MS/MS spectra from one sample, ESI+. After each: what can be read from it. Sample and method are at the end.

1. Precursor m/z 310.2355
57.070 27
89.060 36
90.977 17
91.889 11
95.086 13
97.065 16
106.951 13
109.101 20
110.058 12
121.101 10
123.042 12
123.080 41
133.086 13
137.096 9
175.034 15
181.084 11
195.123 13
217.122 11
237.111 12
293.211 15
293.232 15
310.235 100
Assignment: The ion is C16H33NNaO3+. Another ion of the same compound would help confirm this. Retention time: 4.4 min.
Assigned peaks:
- 57.070: C4H9+
- 95.086: C7H11+
- 97.065: C6H9O+
- 109.101: C8H13+
- 110.058: C4H9NNaO+
- 121.101: C9H13+
- 123.042: C5H8NaO2+
- 123.080: C8H11O+
- 137.096: C9H13O+
- 181.084: C8H14NaO3+
- 310.235: precursor

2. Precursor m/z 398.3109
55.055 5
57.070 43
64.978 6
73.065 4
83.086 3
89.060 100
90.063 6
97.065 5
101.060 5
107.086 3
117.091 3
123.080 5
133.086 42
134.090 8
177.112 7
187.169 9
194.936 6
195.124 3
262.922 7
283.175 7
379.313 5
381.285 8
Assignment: Ion C19H44NO7+, likely [M+NH4]+ of C19H40O7; structure open. Likely class: Organooxygen compounds. Retention time: 4.4 min.
Assigned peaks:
- 55.055: C4H7+
- 57.070: C4H9+
- 73.065: C4H9O+
- 89.060: C4H9O2+
- 97.065: C6H9O+
- 101.060: C5H9O2+
- 123.080: C8H11O+
- 133.086: C6H13O3+
- 177.112: C8H17O4+
- 187.169: C11H23O2+
- 283.175: C12H27O7+
- 381.285: C19H41O7+ loss of NH3
Chance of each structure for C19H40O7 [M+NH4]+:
- CCCCCCCOCCOCCOCCOCCOCCOCCO 35%
- not listed 65%

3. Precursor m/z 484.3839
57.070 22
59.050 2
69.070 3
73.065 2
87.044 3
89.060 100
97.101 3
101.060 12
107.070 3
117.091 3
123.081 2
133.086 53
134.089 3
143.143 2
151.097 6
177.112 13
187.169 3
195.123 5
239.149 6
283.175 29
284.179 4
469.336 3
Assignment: Ion C24H54NO8+, likely [M+NH4]+ of C24H50O8; structure open. Retention time: 4.4 min.
Assigned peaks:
- 57.070: C4H9+
- 89.060: C4H9O2+
- 101.060: C5H9O2+
- 133.086: C6H13O3+
- 151.097: C6H15O4+
- 177.112: C8H17O4+
- 195.123: C8H19O5+
- 239.149: C10H23O6+
- 283.175: C12H27O7+
Chance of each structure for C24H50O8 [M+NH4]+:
- OCCCCCCCCCCCCOCCOCCOCCOCCOCCOCCO 26%
- CCCCCCCCCCC(O)COCCOCCOCCOCCOCCOCCO 6%
- not listed 68%

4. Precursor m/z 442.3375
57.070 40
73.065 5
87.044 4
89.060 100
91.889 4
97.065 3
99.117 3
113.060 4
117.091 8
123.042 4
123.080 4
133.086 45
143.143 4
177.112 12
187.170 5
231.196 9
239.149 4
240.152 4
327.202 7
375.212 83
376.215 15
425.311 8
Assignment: Ion C21H48NO8+, likely [M+NH4]+ of C21H44O8; structure open. Retention time: 4.4 min.
Assigned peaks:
- 57.070: C4H9+
- 73.065: C4H9O+
- 89.060: C4H9O2+
- 113.060: C6H9O2+
- 117.091: C6H13O2+
- 123.080: C8H11O+
- 133.086: C6H13O3+
- 177.112: C8H17O4+
- 187.170: C11H23O2+
- 231.196: C13H27O3+
- 239.149: C10H23O6+
- 327.202: C14H31O8+
- 425.311: C21H45O8+ loss of NH3
Chance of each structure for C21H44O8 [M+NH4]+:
- CCCCCCCOCCOCCOCCOCCOCCOCCOCCO 48%
- CCC(C)CCCOCCOCCOCCOCCOCCOCCOCCO 6%
- not listed 46%

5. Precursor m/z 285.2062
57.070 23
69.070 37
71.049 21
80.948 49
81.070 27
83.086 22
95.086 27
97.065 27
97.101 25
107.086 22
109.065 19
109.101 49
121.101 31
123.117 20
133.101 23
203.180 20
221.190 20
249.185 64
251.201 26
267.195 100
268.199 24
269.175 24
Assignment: Ion C16H29O4+, likely [M+H]+ of C16H28O4; structure open. Retention time: 4.5 min.
Assigned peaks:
- 57.070: C4H9+
- 69.070: C5H9+
- 71.049: C4H7O+
- 81.070: C6H9+
- 83.086: C6H11+
- 95.086: C7H11+
- 97.065: C6H9O+
- 97.101: C7H13+
- 107.086: C8H11+
- 109.065: C7H9O+
- 109.101: C8H13+
- 121.101: C9H13+
- 123.117: C9H15+
- 133.101: C10H13+
- 203.180: C15H23+ loss of CH6O4
- 221.190: C15H25O+ loss of CH2O2 + H2O
- 249.185: C16H25O2+ loss of 2 H2O
- 267.195: C16H27O3+ loss of H2O
- 269.175: C15H25O4+ loss of CH4

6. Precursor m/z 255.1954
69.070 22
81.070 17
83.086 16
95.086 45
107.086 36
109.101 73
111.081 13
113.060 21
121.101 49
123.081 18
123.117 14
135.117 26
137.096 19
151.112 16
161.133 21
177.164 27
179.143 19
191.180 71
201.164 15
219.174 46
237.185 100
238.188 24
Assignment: The ion is C15H27O3+. Retention time: 4.5 min.
Assigned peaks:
- 69.070: C5H9+
- 81.070: C6H9+
- 83.086: C6H11+
- 95.086: C7H11+
- 107.086: C8H11+
- 109.101: C8H13+
- 111.081: C7H11O+
- 113.060: C6H9O2+
- 121.101: C9H13+
- 123.081: C8H11O+
- 123.117: C9H15+
- 135.117: C10H15+
- 137.096: C9H13O+
- 151.112: C10H15O+
- 161.133: C12H17+ loss of C3H10O3
- 177.164: C13H21+ loss of C2H6O3
- 179.143: C12H19O+ loss of C3H8O2
- 191.180: C14H23+ loss of CH2O2 + H2O
- 201.164: C15H21+ loss of 3 H2O
- 219.174: C15H23O+ loss of 2 H2O
- 237.185: C15H25O2+ loss of H2O

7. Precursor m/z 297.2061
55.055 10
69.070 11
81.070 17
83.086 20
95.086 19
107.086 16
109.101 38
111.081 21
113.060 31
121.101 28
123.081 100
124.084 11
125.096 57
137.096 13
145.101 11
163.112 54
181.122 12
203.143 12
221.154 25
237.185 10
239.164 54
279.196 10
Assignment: Tentative composition C17H29O4+. Retention time: 4.5 min.
Assigned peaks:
- 55.055: C4H7+
- 69.070: C5H9+
- 81.070: C6H9+
- 83.086: C6H11+
- 95.086: C7H11+
- 107.086: C8H11+
- 109.101: C8H13+
- 111.081: C7H11O+
- 113.060: C6H9O2+
- 121.101: C9H13+
- 123.081: C8H11O+
- 125.096: C8H13O+
- 137.096: C9H13O+
- 145.101: C11H13+
- 163.112: C11H15O+
- 181.122: C11H17O2+
- 203.143: C14H19O+ loss of C3H10O3
- 221.154: C14H21O2+ loss of C3H8O2
- 237.185: C15H25O2+ loss of C2H4O2
- 239.164: C14H23O3+ loss of C3H6O
- 279.196: C17H27O3+ loss of H2O

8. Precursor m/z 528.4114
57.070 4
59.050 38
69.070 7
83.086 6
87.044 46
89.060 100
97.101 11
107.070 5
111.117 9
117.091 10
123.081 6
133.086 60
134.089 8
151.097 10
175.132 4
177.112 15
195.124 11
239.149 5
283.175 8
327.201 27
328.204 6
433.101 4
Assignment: Ion C26H58NO9+, likely [M+NH4]+ of C26H54O9; structure open. Retention time: 4.6 min.
Assigned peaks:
- 59.050: C3H7O+
- 69.070: C5H9+
- 83.086: C6H11+
- 87.044: C4H7O2+
- 89.060: C4H9O2+
- 97.101: C7H13+
- 107.070: C4H11O3+
- 111.117: C8H15+
- 117.091: C6H13O2+
- 123.081: C8H11O+
- 133.086: C6H13O3+
- 151.097: C6H15O4+
- 177.112: C8H17O4+
- 195.124: C8H19O5+
- 239.149: C10H23O6+
- 283.175: C12H27O7+
- 327.201: C14H31O8+
Chance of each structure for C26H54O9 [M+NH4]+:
- CCCCCCCCCCC(O)COCCOCCOCCOCCOCCOCCOCCO 15%
- OCCCCCCCCCCCCOCCOCCOCCOCCOCCOCCOCCO (in silico) 5%
- CCCCCCCCCCCC(O)OCCOCCOCCOCCOCCOCCOCCO (in silico) 3%
- not listed 77%

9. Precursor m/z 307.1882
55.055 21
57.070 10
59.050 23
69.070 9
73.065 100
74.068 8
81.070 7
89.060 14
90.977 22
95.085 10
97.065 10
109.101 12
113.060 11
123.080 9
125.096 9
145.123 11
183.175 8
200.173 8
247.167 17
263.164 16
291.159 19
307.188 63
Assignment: The ion is C16H28NaO4+. Another ion of the same compound would help confirm this. Retention time: 4.6 min.
Assigned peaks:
- 55.055: C4H7+
- 57.070: C4H9+
- 59.050: C3H7O+
- 69.070: C5H9+
- 73.065: C4H9O+
- 81.070: C6H9+
- 95.085: C7H11+
- 97.065: C6H9O+
- 109.101: C8H13+
- 113.060: C6H9O2+
- 123.080: C8H11O+
- 125.096: C8H13O+
- 145.123: C8H17O2+
- 183.175: C12H23O+
- 247.167: C14H24NaO2+ loss of C2H4O2
- 307.188: precursor

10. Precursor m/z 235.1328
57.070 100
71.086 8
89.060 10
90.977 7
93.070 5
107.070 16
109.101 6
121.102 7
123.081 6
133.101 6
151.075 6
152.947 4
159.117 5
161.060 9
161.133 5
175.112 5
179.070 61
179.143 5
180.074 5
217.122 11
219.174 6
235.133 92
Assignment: The ion is C14H19O3+. Retention time: 4.6 min.
Assigned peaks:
- 57.070: C4H9+
- 71.086: C5H11+
- 93.070: C7H9+
- 107.070: C4H11O3+
- 109.101: C8H13+
- 121.102: C9H13+
- 123.081: C8H11O+
- 133.101: C10H13+
- 151.075: C9H11O2+ loss of C5H8O
- 159.117: C12H15+ loss of C2H4O3
- 161.060: C10H9O2+ loss of C4H10O
- 161.133: C12H17+ loss of C2H2O3
- 175.112: C12H15O+ loss of C2H4O2
- 179.070: C10H11O3+ loss of C4H8
- 179.143: C12H19O+ loss of C2O2
- 217.122: C14H17O2+ loss of H2O
- 235.133: precursor

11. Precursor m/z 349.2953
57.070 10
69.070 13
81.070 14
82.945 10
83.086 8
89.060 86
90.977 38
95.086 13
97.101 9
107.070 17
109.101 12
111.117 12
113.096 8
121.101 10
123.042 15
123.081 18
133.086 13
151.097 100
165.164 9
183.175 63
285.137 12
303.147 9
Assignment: Ion C19H41O5+, likely [M+H]+ of C19H40O5; structure open. Retention time: 4.7 min.
Assigned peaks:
- 57.070: C4H9+
- 69.070: C5H9+
- 81.070: C6H9+
- 83.086: C6H11+
- 95.086: C7H11+
- 97.101: C7H13+
- 107.070: C4H11O3+
- 109.101: C8H13+
- 111.117: C8H15+
- 113.096: C7H13O+
- 121.101: C9H13+
- 123.081: C8H11O+
- 151.097: C6H15O4+
- 165.164: C12H21+
- 183.175: C12H23O+

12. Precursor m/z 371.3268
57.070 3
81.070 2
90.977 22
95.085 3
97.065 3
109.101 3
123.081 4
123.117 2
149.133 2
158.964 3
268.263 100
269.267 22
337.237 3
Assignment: [M]+ of C21H43N2O3. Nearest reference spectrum Myristamidopropyl betaine, CCCCCCCCCCCCCC(=O)NCCC[N+](C)(C)CC(=O)O; the fit is partial, so an isomer is as likely. Chain isomers are possible. Retention time: 4.7 min.
Assigned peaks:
- 57.070: C4H9+
- 81.070: C6H9+
- 95.085: C7H11+
- 109.101: C8H13+
- 123.117: C9H15+
- 268.263: C17H34NO+

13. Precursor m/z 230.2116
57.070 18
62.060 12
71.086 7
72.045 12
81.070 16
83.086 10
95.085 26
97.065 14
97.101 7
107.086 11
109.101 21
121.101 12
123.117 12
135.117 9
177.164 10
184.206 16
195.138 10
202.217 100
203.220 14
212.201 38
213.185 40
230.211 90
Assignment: Ion C13H28NO2+, likely [M+H]+ of C13H27NO2; structure open. Retention time: 4.7 min.
Assigned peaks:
- 57.070: C4H9+
- 62.060: C2H8NO+
- 71.086: C5H11+
- 72.045: C3H6NO+
- 81.070: C6H9+
- 83.086: C6H11+
- 95.085: C7H11+
- 97.065: C6H9O+
- 97.101: C7H13+
- 107.086: C8H11+
- 109.101: C8H13+
- 121.101: C9H13+
- 123.117: C9H15+
- 135.117: C10H15+ loss of C3H13NO2
- 177.164: C13H21+ loss of 2 H2O + NH3
- 184.206: C12H26N+ loss of CH2O2
- 202.217: C12H28NO+ loss of CO
- 212.201: C13H26NO+ loss of H2O
- 213.185: C13H25O2+ loss of NH3
- 230.211: precursor

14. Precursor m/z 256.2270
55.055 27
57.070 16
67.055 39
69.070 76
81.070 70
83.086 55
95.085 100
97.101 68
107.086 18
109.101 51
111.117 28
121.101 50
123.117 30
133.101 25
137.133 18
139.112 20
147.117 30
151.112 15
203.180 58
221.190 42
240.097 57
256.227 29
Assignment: The ion is C15H30NO2+. Retention time: 4.7 min.
Assigned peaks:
- 55.055: C4H7+
- 57.070: C4H9+
- 67.055: C5H7+
- 69.070: C5H9+
- 81.070: C6H9+
- 83.086: C6H11+
- 95.085: C7H11+
- 97.101: C7H13+
- 107.086: C8H11+
- 109.101: C8H13+
- 111.117: C8H15+
- 121.101: C9H13+
- 123.117: C9H15+
- 133.101: C10H13+
- 137.133: C10H17+
- 139.112: C9H15O+
- 203.180: C15H23+ loss of 2 H2O + NH3
- 221.190: C15H25O+ loss of H2O + NH3
- 256.227: precursor

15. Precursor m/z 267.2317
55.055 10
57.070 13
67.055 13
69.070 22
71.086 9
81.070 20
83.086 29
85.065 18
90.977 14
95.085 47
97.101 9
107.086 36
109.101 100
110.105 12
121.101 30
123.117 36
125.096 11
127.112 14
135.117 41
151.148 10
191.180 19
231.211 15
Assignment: The ion is C17H31O2+. Retention time: 4.7 min.
Assigned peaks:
- 55.055: C4H7+
- 57.070: C4H9+
- 67.055: C5H7+
- 69.070: C5H9+
- 71.086: C5H11+
- 81.070: C6H9+
- 83.086: C6H11+
- 85.065: C5H9O+
- 95.085: C7H11+
- 97.101: C7H13+
- 107.086: C8H11+
- 109.101: C8H13+
- 121.101: C9H13+
- 123.117: C9H15+
- 125.096: C8H13O+
- 127.112: C8H15O+
- 135.117: C10H15+
- 151.148: C11H19+
- 191.180: C14H23+ loss of C3H8O2
- 231.211: C17H27+ loss of 2 H2O

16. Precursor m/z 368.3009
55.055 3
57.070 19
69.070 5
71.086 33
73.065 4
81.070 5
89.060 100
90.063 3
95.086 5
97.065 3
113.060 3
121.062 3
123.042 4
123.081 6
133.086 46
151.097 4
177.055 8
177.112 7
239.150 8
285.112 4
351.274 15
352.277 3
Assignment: Ion C18H42NO6+, likely [M+NH4]+ of C18H38O6; structure open. Likely class: Organooxygen compounds. Retention time: 4.7 min.
Assigned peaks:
- 57.070: C4H9+
- 69.070: C5H9+
- 71.086: C5H11+
- 73.065: C4H9O+
- 81.070: C6H9+
- 89.060: C4H9O2+
- 95.086: C7H11+
- 123.081: C8H11O+
- 133.086: C6H13O3+
- 177.112: C8H17O4+
- 239.150: C10H23O6+
- 351.274: C18H39O6+ loss of NH3
Chance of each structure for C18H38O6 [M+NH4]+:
- 3,6,9,12,15-Pentaoxatricosan-1-ol, CCCCCCCCOCCOCCOCCOCCOCCO 29%
- CCC(C)CCCCOCCOCCOCCOCCOCCO 11%
- not listed 60%

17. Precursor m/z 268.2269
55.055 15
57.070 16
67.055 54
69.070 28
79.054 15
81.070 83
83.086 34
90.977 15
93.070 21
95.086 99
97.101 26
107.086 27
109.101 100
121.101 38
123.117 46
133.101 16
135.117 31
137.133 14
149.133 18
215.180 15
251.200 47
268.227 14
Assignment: The ion is C16H30NO2+. Retention time: 4.8 min.
Assigned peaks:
- 55.055: C4H7+
- 57.070: C4H9+
- 67.055: C5H7+
- 69.070: C5H9+
- 79.054: C6H7+
- 81.070: C6H9+
- 83.086: C6H11+
- 93.070: C7H9+
- 95.086: C7H11+
- 97.101: C7H13+
- 107.086: C8H11+
- 109.101: C8H13+
- 121.101: C9H13+
- 123.117: C9H15+
- 133.101: C10H13+
- 135.117: C10H15+
- 137.133: C10H17+
- 149.133: C11H17+
- 215.180: C16H23+ loss of 2 H2O + NH3
- 251.200: C16H27O2+ loss of NH3
- 268.227: precursor

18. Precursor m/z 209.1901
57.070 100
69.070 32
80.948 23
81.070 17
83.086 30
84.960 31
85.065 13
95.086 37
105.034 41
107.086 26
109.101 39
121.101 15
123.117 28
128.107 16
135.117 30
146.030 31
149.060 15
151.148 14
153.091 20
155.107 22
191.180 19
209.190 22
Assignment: The ion is C14H25O+. Retention time: 4.9 min.
Assigned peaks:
- 57.070: C4H9+
- 69.070: C5H9+
- 81.070: C6H9+
- 83.086: C6H11+
- 85.065: C5H9O+
- 95.086: C7H11+
- 107.086: C8H11+
- 109.101: C8H13+
- 121.101: C9H13+ loss of C5H12O
- 123.117: C9H15+ loss of C5H10O
- 135.117: C10H15+ loss of C4H10O
- 151.148: C11H19+ loss of C3H6O
- 191.180: C14H23+ loss of H2O
- 209.190: precursor

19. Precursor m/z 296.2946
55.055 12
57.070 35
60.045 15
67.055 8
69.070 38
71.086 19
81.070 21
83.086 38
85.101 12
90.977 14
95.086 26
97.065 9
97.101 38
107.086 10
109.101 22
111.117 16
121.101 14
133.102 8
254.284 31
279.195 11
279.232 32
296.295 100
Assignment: The ion is C19H38NO+. Retention time: 4.9 min.
Assigned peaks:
- 55.055: C4H7+
- 57.070: C4H9+
- 60.045: C2H6NO+
- 67.055: C5H7+
- 69.070: C5H9+
- 71.086: C5H11+
- 81.070: C6H9+
- 83.086: C6H11+
- 85.101: C6H13+
- 95.086: C7H11+
- 97.065: C6H9O+
- 97.101: C7H13+
- 107.086: C8H11+
- 109.101: C8H13+
- 111.117: C8H15+
- 121.101: C9H13+
- 133.102: C10H13+
- 254.284: C17H36N+ loss of C2H2O
- 296.295: precursor

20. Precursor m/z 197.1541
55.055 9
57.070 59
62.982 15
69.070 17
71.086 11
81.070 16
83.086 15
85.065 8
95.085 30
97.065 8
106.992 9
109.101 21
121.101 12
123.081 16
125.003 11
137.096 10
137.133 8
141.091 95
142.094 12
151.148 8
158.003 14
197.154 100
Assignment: Ion C12H21O2+, likely [M+H]+ of C12H20O2; structure open. Retention time: 5.0 min.
Assigned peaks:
- 55.055: C4H7+
- 57.070: C4H9+
- 69.070: C5H9+
- 71.086: C5H11+
- 81.070: C6H9+
- 83.086: C6H11+
- 85.065: C5H9O+
- 95.085: C7H11+
- 97.065: C6H9O+
- 109.101: C8H13+ loss of C4H8O2
- 121.101: C9H13+ loss of C3H8O2
- 123.081: C8H11O+ loss of C4H10O
- 137.096: C9H13O+ loss of C3H8O
- 137.133: C10H17+ loss of C2H4O2
- 141.091: C8H13O2+ loss of C4H8
- 151.148: C11H19+ loss of CH2O2
- 197.154: precursor

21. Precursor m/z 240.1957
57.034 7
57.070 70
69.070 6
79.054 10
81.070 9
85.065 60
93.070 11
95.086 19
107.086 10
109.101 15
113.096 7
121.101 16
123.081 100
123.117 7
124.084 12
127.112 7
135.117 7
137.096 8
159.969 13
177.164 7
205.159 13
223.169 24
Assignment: The ion is C14H26NO2+. Retention time: 5.0 min.
Assigned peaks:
- 57.034: C3H5O+
- 57.070: C4H9+
- 69.070: C5H9+
- 79.054: C6H7+
- 81.070: C6H9+
- 85.065: C5H9O+
- 93.070: C7H9+
- 95.086: C7H11+
- 107.086: C8H11+
- 109.101: C8H13+
- 113.096: C7H13O+
- 121.101: C9H13+
- 123.081: C8H11O+
- 123.117: C9H15+
- 127.112: C8H15O+
- 135.117: C10H15+
- 137.096: C9H13O+
- 177.164: C13H21+ loss of CH5NO2
- 205.159: C14H21O+ loss of H2O + NH3
- 223.169: C14H23O2+ loss of NH3

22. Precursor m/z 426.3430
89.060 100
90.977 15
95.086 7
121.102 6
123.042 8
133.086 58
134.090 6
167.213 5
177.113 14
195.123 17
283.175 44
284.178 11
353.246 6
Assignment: Ion C21H48NO7+, likely [M+NH4]+ of C21H44O7; structure open. Likely class: Organooxygen compounds. Retention time: 5.0 min.
Assigned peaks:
- 89.060: C4H9O2+
- 95.086: C7H11+
- 121.102: C9H13+
- 133.086: C6H13O3+
- 177.113: C8H17O4+
- 195.123: C8H19O5+
- 283.175: C12H27O7+
Chance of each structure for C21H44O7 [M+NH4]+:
- CCCCCCC(CC)OCCOCCOCCOCCOCCOCCO 7%
- CCCCCCCC(C)OCCOCCOCCOCCOCCOCCO (in silico) 6%
- CCCCCCCCCOCCOCCOCCOCCOCCOCCO 5%
- CCCCC(CCCC)OCCOCCOCCOCCOCCOCCO (in silico) 4%
- CCCCCC(CCC)OCCOCCOCCOCCOCCOCCO 3%
- not listed 75%

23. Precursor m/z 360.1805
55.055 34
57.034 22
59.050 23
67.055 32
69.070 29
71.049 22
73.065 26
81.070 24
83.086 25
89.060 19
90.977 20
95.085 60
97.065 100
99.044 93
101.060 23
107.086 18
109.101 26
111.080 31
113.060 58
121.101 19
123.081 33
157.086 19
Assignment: The ion is C20H26NO5+. Retention time: 5.0 min.
Assigned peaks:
- 55.055: C4H7+
- 57.034: C3H5O+
- 59.050: C3H7O+
- 67.055: C5H7+
- 69.070: C5H9+
- 71.049: C4H7O+
- 73.065: C4H9O+
- 81.070: C6H9+
- 83.086: C6H11+
- 95.085: C7H11+
- 97.065: C6H9O+
- 99.044: C5H7O2+
- 101.060: C5H9O2+
- 107.086: C8H11+
- 109.101: C8H13+
- 111.080: C7H11O+
- 113.060: C6H9O2+
- 121.101: C9H13+
- 123.081: C8H11O+
- 157.086: C8H13O3+

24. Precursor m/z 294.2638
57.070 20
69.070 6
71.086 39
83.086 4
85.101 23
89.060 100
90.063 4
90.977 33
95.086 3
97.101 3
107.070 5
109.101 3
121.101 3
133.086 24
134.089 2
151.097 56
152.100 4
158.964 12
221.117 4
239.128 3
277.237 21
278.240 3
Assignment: Ion C15H36NO4+, likely [M+NH4]+ of C15H32O4; structure open. Retention time: 5.1 min.
Assigned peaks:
- 57.070: C4H9+
- 69.070: C5H9+
- 71.086: C5H11+
- 83.086: C6H11+
- 85.101: C6H13+
- 107.070: C4H11O3+
- 151.097: C6H15O4+
- 277.237: C15H33O4+ loss of NH3
Chance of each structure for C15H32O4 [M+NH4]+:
- 2-[2-(2-nonoxyethoxy)ethoxy]ethanol, CCCCCCCCCOCCOCCOCCO 49%
- 2-[2-[2-(7-methyloctoxy)ethoxy]ethoxy]ethanol, CC(C)CCCCCCOCCOCCOCCO 4%
- 2-[2-[2-(6-methyloctoxy)ethoxy]ethoxy]ethanol, CCC(C)CCCCCOCCOCCOCCO 4%
- not listed 43%

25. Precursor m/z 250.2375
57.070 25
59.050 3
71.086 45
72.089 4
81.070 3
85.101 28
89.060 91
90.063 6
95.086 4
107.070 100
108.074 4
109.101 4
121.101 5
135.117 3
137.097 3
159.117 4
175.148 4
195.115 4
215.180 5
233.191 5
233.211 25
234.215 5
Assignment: Ion C13H32NO3+, likely [M+NH4]+ of C13H28O3; structure open. Retention time: 5.1 min.
Assigned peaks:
- 57.070: C4H9+
- 71.086: C5H11+
- 85.101: C6H13+
- 95.086: C7H11+
- 107.070: C4H11O3+
- 121.101: C9H13+
- 233.211: C13H29O3+ loss of NH3
Chance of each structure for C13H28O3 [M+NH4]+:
- 2-(2-nonoxyethoxy)ethanol, CCCCCCCCCOCCOCCO 41%
- 2-[2-(7-methyloctoxy)ethoxy]ethanol, CC(C)CCCCCCOCCOCCO 9%
- 2-[2-(6-methyloctoxy)ethoxy]ethanol, CCC(C)CCCCCOCCOCCO 4%
- not listed 46%

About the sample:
Sample metadata: a blank or control run
Accession: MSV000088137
